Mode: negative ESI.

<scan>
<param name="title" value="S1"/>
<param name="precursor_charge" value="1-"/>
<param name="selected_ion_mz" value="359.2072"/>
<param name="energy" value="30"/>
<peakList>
<ion mz="59.0138" intensity="100" annotation="C2H3O2-"/>
<ion mz="84.8980" intensity="15"/>
<ion mz="87.0089" intensity="21" annotation="C3H3O3-"/>
<ion mz="99.0456" intensity="15" annotation="C5H7O2-"/>
<ion mz="121.8813" intensity="13"/>
<ion mz="126.9771" intensity="14"/>
</peakList>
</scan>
The ion is C18H31O7-. Observed at 3.4 min.

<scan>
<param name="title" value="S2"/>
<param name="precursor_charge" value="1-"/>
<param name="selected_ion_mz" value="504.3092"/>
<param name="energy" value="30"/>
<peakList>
<ion mz="214.0492" intensity="4"/>
<ion mz="307.2642" intensity="100" annotation="C20H35O2- (loss of C5H12NO5P)"/>
<ion mz="308.2689" intensity="4"/>
</peakList>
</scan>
Level 3: LPE 20:2 | C25H48NO7P | [M-H]-. Observed at 3.5 min.

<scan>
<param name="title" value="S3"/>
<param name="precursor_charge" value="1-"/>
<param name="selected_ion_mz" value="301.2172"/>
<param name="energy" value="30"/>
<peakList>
<ion mz="59.0138" intensity="9" annotation="C2H3O2-"/>
<ion mz="121.1025" intensity="1"/>
<ion mz="135.1173" intensity="1"/>
<ion mz="151.1488" intensity="1" annotation="C11H19- (loss of C9H10O2)"/>
<ion mz="203.1803" intensity="8" annotation="C15H23- (loss of C5H6O2)"/>
<ion mz="223.1708" intensity="2" annotation="C14H23O2- (loss of C6H6)"/>
<ion mz="229.1962" intensity="1" annotation="C17H25- (loss of C3H4O2)"/>
<ion mz="257.1921" intensity="1"/>
<ion mz="257.2273" intensity="33" annotation="C19H29- (loss of CO2)"/>
<ion mz="283.2072" intensity="2" annotation="C20H27O- (loss of H2O)"/>
<ion mz="301.2172" intensity="100" annotation="precursor"/>
</peakList>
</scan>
Lipid FA 20:5 (C20H30O2, [M-H]-); chains and positions are not fixed. Observed at 3.6 min.

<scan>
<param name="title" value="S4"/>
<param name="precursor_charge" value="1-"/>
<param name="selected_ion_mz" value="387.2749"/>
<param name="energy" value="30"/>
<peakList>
<ion mz="57.0346" intensity="18" annotation="C3H5O-"/>
<ion mz="59.0139" intensity="100" annotation="C2H3O2-"/>
<ion mz="69.9030" intensity="16"/>
<ion mz="87.0089" intensity="22" annotation="C3H3O3-"/>
<ion mz="266.3062" intensity="17"/>
</peakList>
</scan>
The ion is C21H39O6-. Observed at 3.6 min.

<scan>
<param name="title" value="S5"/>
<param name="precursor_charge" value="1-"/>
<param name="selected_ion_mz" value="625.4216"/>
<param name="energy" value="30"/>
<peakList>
<ion mz="190.7834" intensity="4"/>
<ion mz="203.1816" intensity="7"/>
<ion mz="211.2378" intensity="4"/>
<ion mz="257.2264" intensity="24"/>
<ion mz="277.8710" intensity="4"/>
<ion mz="285.7907" intensity="4"/>
<ion mz="301.2172" intensity="100" annotation="C20H29O2-"/>
<ion mz="302.2193" intensity="5"/>
<ion mz="625.4142" intensity="24"/>
</peakList>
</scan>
The ion is C40H58NaO4-. Another ion of the same compound would help confirm this. Observed at 3.6 min.

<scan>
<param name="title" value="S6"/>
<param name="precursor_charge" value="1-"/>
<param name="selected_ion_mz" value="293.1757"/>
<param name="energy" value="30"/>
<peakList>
<ion mz="59.0141" intensity="68" annotation="C2H3O2-"/>
<ion mz="80.9064" intensity="53"/>
<ion mz="93.9063" intensity="58"/>
<ion mz="104.1110" intensity="49"/>
<ion mz="193.1602" intensity="100" annotation="C13H21O- (loss of C4H4O3)"/>
<ion mz="249.1867" intensity="72" annotation="C16H25O2- (loss of CO2)"/>
<ion mz="293.1760" intensity="72" annotation="precursor"/>
</peakList>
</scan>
The ion is C17H25O4-. Observed at 3.5 min.

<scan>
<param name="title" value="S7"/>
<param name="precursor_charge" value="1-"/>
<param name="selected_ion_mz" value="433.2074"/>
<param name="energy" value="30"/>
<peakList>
<ion mz="59.0139" intensity="100" annotation="C2H3O2-"/>
<ion mz="87.0085" intensity="42" annotation="C3H3O3-"/>
<ion mz="143.0712" intensity="27" annotation="C7H11O3-"/>
<ion mz="225.8206" intensity="22"/>
<ion mz="307.2912" intensity="24"/>
</peakList>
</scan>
The ion is C20H33O10-. Observed at 3.7 min.

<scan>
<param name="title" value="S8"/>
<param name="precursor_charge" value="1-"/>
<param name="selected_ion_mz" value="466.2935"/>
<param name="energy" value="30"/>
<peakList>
<ion mz="196.0380" intensity="12" annotation="C5H11NO5P-"/>
<ion mz="269.2485" intensity="100" annotation="C17H33O2- (loss of C5H12NO5P)"/>
<ion mz="466.2944" intensity="16" annotation="precursor"/>
</peakList>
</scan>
Level 3: LPE 17:0 | C22H46NO7P | [M-H]-. Observed at 3.7 min.

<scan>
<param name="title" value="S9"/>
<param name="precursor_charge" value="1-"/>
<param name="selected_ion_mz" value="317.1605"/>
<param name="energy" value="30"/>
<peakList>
<ion mz="55.9626" intensity="14"/>
<ion mz="56.0523" intensity="14"/>
<ion mz="57.0346" intensity="36" annotation="C3H5O-"/>
<ion mz="59.0137" intensity="100" annotation="C2H3O2-"/>
<ion mz="80.9154" intensity="16"/>
<ion mz="87.0088" intensity="36" annotation="C3H3O3-"/>
<ion mz="99.0456" intensity="53" annotation="C5H7O2-"/>
<ion mz="113.0603" intensity="25" annotation="C6H9O2-"/>
<ion mz="143.0718" intensity="34" annotation="C7H11O3- (loss of C8H14O4)"/>
<ion mz="257.1403" intensity="20" annotation="C13H21O5- (loss of C2H4O2)"/>
<ion mz="280.0003" intensity="15"/>
<ion mz="289.2165" intensity="19"/>
<ion mz="317.1605" intensity="32" annotation="precursor"/>
</peakList>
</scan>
The ion is C15H25O7-. Observed at 3.5 min.

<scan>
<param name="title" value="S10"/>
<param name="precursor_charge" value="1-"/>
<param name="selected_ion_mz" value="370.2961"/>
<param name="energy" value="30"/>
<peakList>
<ion mz="59.0138" intensity="100" annotation="C2H3O2-"/>
<ion mz="60.0170" intensity="7"/>
<ion mz="87.0087" intensity="14" annotation="C3H3O3-"/>
<ion mz="192.0160" intensity="8"/>
<ion mz="289.2187" intensity="10"/>
<ion mz="337.2780" intensity="12"/>
<ion mz="353.2695" intensity="8" annotation="C21H37O4- (loss of NH3)"/>
</peakList>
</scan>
The ion is C21H40NO4-. Observed at 3.7 min.

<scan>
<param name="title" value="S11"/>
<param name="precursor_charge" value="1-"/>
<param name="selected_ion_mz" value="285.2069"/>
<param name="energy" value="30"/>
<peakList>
<ion mz="59.0139" intensity="87" annotation="C2H3O2-"/>
<ion mz="87.0086" intensity="34" annotation="C3H3O3- (loss of C13H26O)"/>
<ion mz="121.0304" intensity="33" annotation="C7H5O2- (loss of C9H24O2)"/>
<ion mz="267.1996" intensity="27"/>
<ion mz="285.2088" intensity="100" annotation="precursor"/>
</peakList>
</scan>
The ion is C16H29O4-. Observed at 3.9 min.

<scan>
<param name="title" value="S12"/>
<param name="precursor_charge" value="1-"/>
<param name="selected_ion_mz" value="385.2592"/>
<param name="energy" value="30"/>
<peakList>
<ion mz="59.0138" intensity="100" annotation="C2H3O2-"/>
<ion mz="106.9609" intensity="30"/>
<ion mz="113.0612" intensity="31" annotation="C6H9O2-"/>
<ion mz="367.2836" intensity="39"/>
</peakList>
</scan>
The ion is C21H37O6-. Observed at 3.5 min.

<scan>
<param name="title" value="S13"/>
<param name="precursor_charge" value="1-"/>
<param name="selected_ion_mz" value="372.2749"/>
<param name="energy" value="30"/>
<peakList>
<ion mz="59.0138" intensity="100" annotation="C2H3O2-"/>
<ion mz="75.0220" intensity="8"/>
<ion mz="86.0245" intensity="10" annotation="C3H4NO2-"/>
<ion mz="192.8538" intensity="8"/>
<ion mz="282.2444" intensity="47" annotation="C17H32NO2- (loss of C3H6O3)"/>
</peakList>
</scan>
The ion is C20H38NO5-. Observed at 3.6 min.

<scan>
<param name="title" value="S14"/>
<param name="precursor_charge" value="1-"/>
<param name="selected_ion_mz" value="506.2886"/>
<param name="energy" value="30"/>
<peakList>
<ion mz="140.0119" intensity="9" annotation="C2H7NO4P-"/>
<ion mz="242.0443" intensity="4"/>
<ion mz="281.2488" intensity="100" annotation="C18H33O2-"/>
<ion mz="282.2520" intensity="7"/>
</peakList>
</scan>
Ion C24H45NO8P-, likely [M-H]- of C24H46NO8P; structure open. Class: Glycerophospholipids. Observed at 3.5 min.
Chance of each structure for C24H46NO8P [M-H]-: 15% CCCCCCCCC=CCCCCCCCC(=O)OCC(COP(=O)(O)OCCN)OC=O (in silico) | 8% CCCCCCCCC=CCCCCCCCC(=O)OC(COC=O)COP(=O)(O)OCCN (in silico) | 77% not listed

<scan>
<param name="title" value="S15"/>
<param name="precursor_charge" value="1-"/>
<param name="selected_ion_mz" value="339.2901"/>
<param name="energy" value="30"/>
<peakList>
<ion mz="57.0346" intensity="1" annotation="C3H5O-"/>
<ion mz="59.0138" intensity="2" annotation="C2H3O2-"/>
<ion mz="87.0086" intensity="1" annotation="C3H3O3-"/>
<ion mz="113.0607" intensity="1" annotation="C6H9O2-"/>
<ion mz="295.2274" intensity="1" annotation="C18H31O3- (loss of C3H8)"/>
<ion mz="295.2647" intensity="1" annotation="C19H35O2- (loss of C2H4O)"/>
<ion mz="321.2424" intensity="1"/>
<ion mz="339.2908" intensity="100" annotation="precursor"/>
</peakList>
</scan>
The ion is C21H39O3-. Observed at 3.6 min.

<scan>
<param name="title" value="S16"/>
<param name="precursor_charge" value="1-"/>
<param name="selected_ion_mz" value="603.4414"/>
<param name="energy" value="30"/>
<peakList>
<ion mz="174.9963" intensity="4"/>
<ion mz="203.1801" intensity="7" annotation="C15H23-"/>
<ion mz="257.2279" intensity="25" annotation="C19H29-"/>
<ion mz="301.2174" intensity="100" annotation="C20H29O2-"/>
<ion mz="302.2207" intensity="5"/>
<ion mz="305.9638" intensity="3"/>
<ion mz="454.1129" intensity="3"/>
<ion mz="469.7177" intensity="4"/>
</peakList>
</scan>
The ion is C40H59O4-. Class: Fatty Acyls. Observed at 3.6 min.

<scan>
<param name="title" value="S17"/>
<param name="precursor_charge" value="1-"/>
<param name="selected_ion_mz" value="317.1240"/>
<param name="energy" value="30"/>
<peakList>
<ion mz="59.0138" intensity="100" annotation="C2H3O2-"/>
<ion mz="59.0891" intensity="20"/>
<ion mz="84.0358" intensity="18"/>
<ion mz="87.0087" intensity="43" annotation="C3H3O3-"/>
<ion mz="97.0664" intensity="17" annotation="C6H9O-"/>
<ion mz="99.0086" intensity="25" annotation="C4H3O3-"/>
<ion mz="99.0452" intensity="70" annotation="C5H7O2-"/>
<ion mz="143.0727" intensity="26"/>
<ion mz="151.1841" intensity="19"/>
</peakList>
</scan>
The ion is C14H21O8-. Observed at 3.9 min.

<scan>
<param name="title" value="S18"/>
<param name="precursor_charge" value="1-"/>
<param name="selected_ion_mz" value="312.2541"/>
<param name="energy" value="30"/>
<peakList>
<ion mz="59.0140" intensity="13" annotation="C2H3O2-"/>
<ion mz="86.0245" intensity="65" annotation="C3H4NO2-"/>
<ion mz="91.0224" intensity="12"/>
<ion mz="104.8881" intensity="10"/>
<ion mz="142.0835" intensity="9"/>
<ion mz="199.1702" intensity="13" annotation="C12H23O2- (loss of C6H11NO)"/>
<ion mz="255.0268" intensity="10"/>
<ion mz="282.2439" intensity="100" annotation="C17H32NO2- (loss of CH2O)"/>
<ion mz="300.2322" intensity="10"/>
</peakList>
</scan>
The ion is C18H34NO3-. Observed at 3.6 min.

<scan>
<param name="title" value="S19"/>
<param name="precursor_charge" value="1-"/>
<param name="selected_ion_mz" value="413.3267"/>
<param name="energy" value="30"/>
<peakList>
<ion mz="59.0138" intensity="100" annotation="C2H3O2-"/>
<ion mz="199.1707" intensity="23" annotation="C12H23O2-"/>
<ion mz="265.0872" intensity="5"/>
<ion mz="379.3240" intensity="11"/>
<ion mz="395.3192" intensity="13"/>
</peakList>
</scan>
The ion is C24H45O5-. Observed at 3.7 min.

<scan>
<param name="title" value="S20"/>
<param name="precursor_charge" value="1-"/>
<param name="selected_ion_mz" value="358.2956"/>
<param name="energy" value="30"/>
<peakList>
<ion mz="52.9439" intensity="9"/>
<ion mz="59.0138" intensity="100" annotation="C2H3O2-"/>
<ion mz="60.9893" intensity="8"/>
<ion mz="87.0089" intensity="8" annotation="C3H3O3-"/>
<ion mz="90.0195" intensity="7" annotation="C2H4NO3-"/>
<ion mz="243.0970" intensity="8"/>
<ion mz="274.2668" intensity="7"/>
<ion mz="277.2184" intensity="31"/>
</peakList>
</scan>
The ion is C20H40NO4-. Observed at 3.8 min.

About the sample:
Species: Caenorhabditis elegans
Mass spectrometer: Thermo Orbitrap ID-X Tribrid
Genotype: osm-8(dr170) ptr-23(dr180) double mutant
Time: day 1 adult
Medium: NGM plates with OP50, 51 mM NaCl
Material: whole worms (day 1 adults)
Method: negative mode lipidomics, C18
Run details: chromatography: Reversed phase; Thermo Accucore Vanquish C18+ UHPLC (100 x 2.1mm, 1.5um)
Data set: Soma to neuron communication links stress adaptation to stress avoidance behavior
